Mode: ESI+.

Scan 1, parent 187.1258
	71.005 6
	83.086 29 (C6H11+ (loss of C3H8N2S))
	88.022 100 (C3H6NS+ (loss of C6H13N))
	176.938 9
	187.126 45 (C9H19N2S+ (precursor))
ID: Likely formula C9H18N2S ([M+H]+, ion C9H19N2S+). RT = 4.9 min.
Candidates for C9H18N2S [M+H]+, with the chance of each: 0.22 3-cyclohexyl-1,1-dimethylthiourea, CN(C)C(=S)NC1CCCCC1 | 0.03 3-butyl-2,3,6,7-tetrahydro-1,4-thiazepin-5-amine, CCCCC1CSCCC(N)=N1 | 0.75 none of these

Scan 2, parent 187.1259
	83.086 11 (C6H11+ (loss of C3H8N2S))
	88.022 100 (C3H6NS+ (loss of C6H13N))
	117.117 7
	163.939 7
	164.983 7
	187.126 28 (C9H19N2S+ (precursor))
ID: Likely formula C9H18N2S ([M+H]+, ion C9H19N2S+). RT = 0.1 min.
Candidates for C9H18N2S [M+H]+, with the chance of each: 0.04 N,4-diethyl-4-methyl-1,3-thiazinan-2-imine, CCN=C1NC(C)(CC)CCS1 | 0.04 3-butyl-2,3,6,7-tetrahydro-1,4-thiazepin-5-amine, CCCCC1CSCCC(N)=N1 | 0.03 CSCC(N)=NC1CCCCC1 (in silico) | 0.89 none of these

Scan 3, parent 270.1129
	225.092 84 (C10H18NaO2S+ (loss of CH3NO))
	226.096 7
	238.155 3
	252.103 24 (C11H19NNaO2S+ (loss of H2O))
	253.086 6 (C11H18NaO3S+ (loss of NH3))
	270.113 100 (C11H21NNaO3S+ (precursor))
ID: Likely formula C11H21NO3S ([M+Na]+, ion C11H21NNaO3S+). Class: Carboxylic acids and derivatives. This ion alone may not settle the call. RT = 3.0 min

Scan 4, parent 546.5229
	250.252 4 (C17H32N+)
	262.252 100 (C18H32N+)
	264.267 25 (C18H34N+)
	280.263 13 (C18H34NO+)
ID: The ion is C36H68NO2+. Class: Fatty Acyls. RT = 10.4 min

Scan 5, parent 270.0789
	92.000 6
	112.892 7
	149.005 100 (C8H5OS+ (loss of C4H11NO3))
	165.078 27 (C9H11NO2+•)
	167.163 6
	181.031 50 (C9H9O2S+ (loss of C3H7NO2))
	270.079 9 (C12H16NO4S+ (precursor))
ID: Likely formula C12H15NO4S ([M+H]+, ion C12H16NO4S+). Class: Carboxylic acids and derivatives. RT = 1.3 min.
Candidates for C12H15NO4S [M+H]+, with the chance of each: 0.15 COc1cc(CC2NC(C(=O)O)CS2)ccc1O (in silico) | 0.85 none of these

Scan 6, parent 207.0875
	71.049 27 (C4H7O+ (loss of C5H4N4O))
	117.036 12
	137.046 100 (C5H5N4O+ (loss of C4H6O))
	207.087 84 (C9H11N4O2+ (precursor))
ID: Likely formula C9H10N4O2 ([M+H]+, ion C9H11N4O2+). Class: Imidazopyrimidines. RT = 0.5 min.
Candidates for C9H10N4O2 [M+H]+, with the chance of each: 0.10 CC(=O)CCn1cnc2c(=O)[nH]cnc21 (in silico) | 0.07 CC(=O)CCn1cnc2nc[nH]c(=O)c21 (in silico) | 0.03 9-[(Z)-4-hydroxybut-2-enyl]-1H-purin-6-one, O=c1[nH]cnc2c1ncn2CC=CCO | 0.80 none of these

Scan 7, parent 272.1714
	60.056 5
	70.065 58 (C4H8N+)
	84.081 6 (C5H10N+ (loss of C6H12N4O3))
	116.070 6 (C5H10NO2+ (loss of C6H12N4O))
	140.082 8 (C6H10N3O+ (loss of C5H12N2O2))
	152.070 29 (C8H10NO2+ (loss of C3H12N4O))
	153.074 26
	158.093 10 (C6H12N3O2+ (loss of C5H10N2O))
	175.119 74 (C6H15N4O2+ (loss of C5H7NO))
	218.868 6
	254.160 7 (C11H20N5O2+ (loss of H2O))
	255.145 7 (C11H19N4O3+ (loss of NH3))
	272.171 100 (C11H22N5O3+ (precursor))
ID: Likely formula C11H21N5O3 ([M+H]+, ion C11H22N5O3+). RT = 0.4 min.
Candidates for C11H21N5O3 [M+H]+, with the chance of each: 0.11 Prolylarginine, N=C(N)NCCCC(NC(=O)C1CCCN1)C(=O)O | 0.10 NC(N)=NCCCC(N)C(=O)N1CCCC1C(=O)O | 0.79 none of these

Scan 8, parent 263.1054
	62.032 5
	76.022 12 (C2H6NS+ (loss of C8H13NO4))
	85.065 12 (C5H9O+ (loss of C5H10N2O3S))
	117.037 100 (C5H9OS+ (loss of C5H10N2O3))
	144.011 9 (C5H6NO2S+ (loss of C5H13NO2))
	162.022 16 (C5H8NO3S+ (loss of C5H11NO))
	179.049 10 (C5H11N2O3S+ (loss of C5H8O))
	240.975 7
	245.095 33 (C10H17N2O3S+ (loss of H2O))
ID: Likely formula C10H18N2O4S ([M+H]+, ion C10H19N2O4S+). RT = 0.9 min

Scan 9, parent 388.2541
	66.097 5
	68.900 5
	70.065 25
	84.044 7
	86.097 11
	89.060 100 (C4H9O2+)
	133.086 58 (C6H13O3+)
	372.945 7
ID: The ion is C16H38NO9+. Class: Organooxygen compounds. RT = 2.5 min

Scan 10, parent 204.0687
	58.065 4 (C3H8N+ (loss of C5H6O3S))
	58.995 17 (C2H3S+ (loss of C6H11NO3))
	72.081 21 (C4H10N+ (loss of C4H4O3S))
	76.022 10 (C2H6NS+ (loss of C6H8O3))
	82.065 34 (C5H8N+ (loss of C3H6O3S))
	84.081 6 (C5H10N+ (loss of C3H4O3S))
	84.960 7
	85.028 12 (C4H5O2+ (loss of C4H9NOS))
	86.006 6 (C3H4NS+ (loss of C5H10O3))
	86.990 17 (C3H3OS+ (loss of C5H11NO2))
	100.076 100 (C5H10NO+ (loss of C3H4O2S))
	105.000 28 (C3H5O2S+ (loss of C5H9NO))
	112.076 73 (C6H10NO+ (loss of C2H4O2S))
	112.112 75 (C7H14N+ (loss of CO3S))
	113.042 5 (C6H9S+ (loss of C2H5NO3))
	113.115 4
	129.138 74
	130.142 7
	132.011 5 (C4H6NO2S+ (loss of C4H8O))
	140.052 42 (C7H10NS+ (loss of CH2O2 + H2O))
	141.037 37 (C7H9OS+ (loss of CH5NO2))
	158.063 39 (C7H12NOS+ (loss of CH2O2))
	159.047 12 (C7H11O2S+ (loss of CH3NO))
	176.073 25 (C7H14NO2S+ (loss of CO))
	186.058 80 (C8H12NO2S+ (loss of H2O))
	187.042 44 (C8H11O3S+ (loss of NH3))
	187.059 6
	204.069 69 (C8H14NO3S+ (precursor))
ID: Best ion formula, uncertain: C8H14NO3S+. RT = 0.8 min

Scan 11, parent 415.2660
	54.916 4
	70.065 10 (C4H8N+)
	80.047 5
	86.096 100 (C5H12N+)
	105.879 5
	115.086 6 (C5H11N2O+)
	121.967 6
	130.086 13 (C6H12NO2+)
	131.128 6 (C5H15N4+)
	156.113 12 (C7H14N3O+)
	172.107 35 (C7H14N3O2+)
	193.870 6
	285.191 11 (C13H25N4O3+ (loss of C5H10N2O2))
	327.862 5
	415.266 88 (C18H35N6O5+ (precursor))
ID: Likely formula C18H34N6O5 ([M+H]+, ion C18H35N6O5+). Class: Polypeptides. RT = 2.4 min

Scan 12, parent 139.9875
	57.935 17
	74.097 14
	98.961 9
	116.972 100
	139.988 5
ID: Unassigned. RT = 8.2 min

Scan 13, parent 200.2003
	57.070 6 (C4H9+ (loss of C8H17NO))
	71.086 3 (C5H11+ (loss of C7H15NO))
	74.060 2 (C3H8NO+ (loss of C9H18))
	74.096 13 (C4H12N+ (loss of C8H14O))
	88.075 20 (C4H10NO+ (loss of C8H16))
	93.884 1
	100.075 7 (C5H10NO+ (loss of C7H16))
	102.091 8 (C5H12NO+ (loss of C7H14))
	116.107 3 (C6H14NO+ (loss of C6H12))
	117.959 9
	130.122 2 (C7H16NO+ (loss of C5H10))
	177.956 3
	200.200 100 (C12H26NO+ (precursor))
ID: Likely formula C12H25NO ([M+H]+, ion C12H26NO+). Class: Fatty Acyls. RT = 6.0 min.
Candidates for C12H25NO [M+H]+, with the chance of each: 0.09 N,N-diethyloctanamide, CCCCCCCC(=O)N(CC)CC | 0.07 Dodecanamide, CCCCCCCCCCCC(N)=O | 0.84 none of these

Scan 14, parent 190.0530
	57.919 6
	58.009 6
	58.995 10 (C2H3S+ (loss of C5H9NO3))
	78.015 6
	83.938 6
	86.006 50 (C3H4NS+ (loss of C4H8O3))
	86.060 8 (C4H8NO+ (loss of C3H4O2S))
	86.096 100 (C5H12N+ (loss of C2O3S))
	86.990 8 (C3H3OS+ (loss of C4H9NO2))
	98.060 49 (C5H8NO+ (loss of C2H4O2S))
	105.000 16 (C3H5O2S+ (loss of C4H7NO))
	126.037 45 (C6H8NS+ (loss of CH2O2 + H2O))
	132.010 9 (C4H6NO2S+ (loss of C3H6O))
	132.102 59
	143.118 34
	144.047 39 (C6H10NOS+ (loss of CH2O2))
	172.042 12 (C7H10NO2S+ (loss of H2O))
	190.053 96 (C7H12NO3S+ (precursor))
ID: The ion is C7H12NO3S+. Class: Carboxylic acids and derivatives. RT = 0.6 min.
Candidates for C7H11NO3S [M+H]+, with the chance of each: 0.15 2-(2-oxopropyl)-1,3-thiazolidine-4-carboxylic acid, CC(=O)CC1NC(C(=O)O)CS1 | 0.06 2-propanoyl-1,3-thiazolidine-4-carboxylic acid, CCC(=O)C1NC(C(=O)O)CS1 | 0.79 none of these

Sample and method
Sample origin: Mus musculus
Acquired on: Q Exactive
Preparation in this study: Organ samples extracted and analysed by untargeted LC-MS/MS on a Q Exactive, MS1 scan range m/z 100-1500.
Sex: female
Material: brain
Study: ABX 3D Mouse Plates 22-28
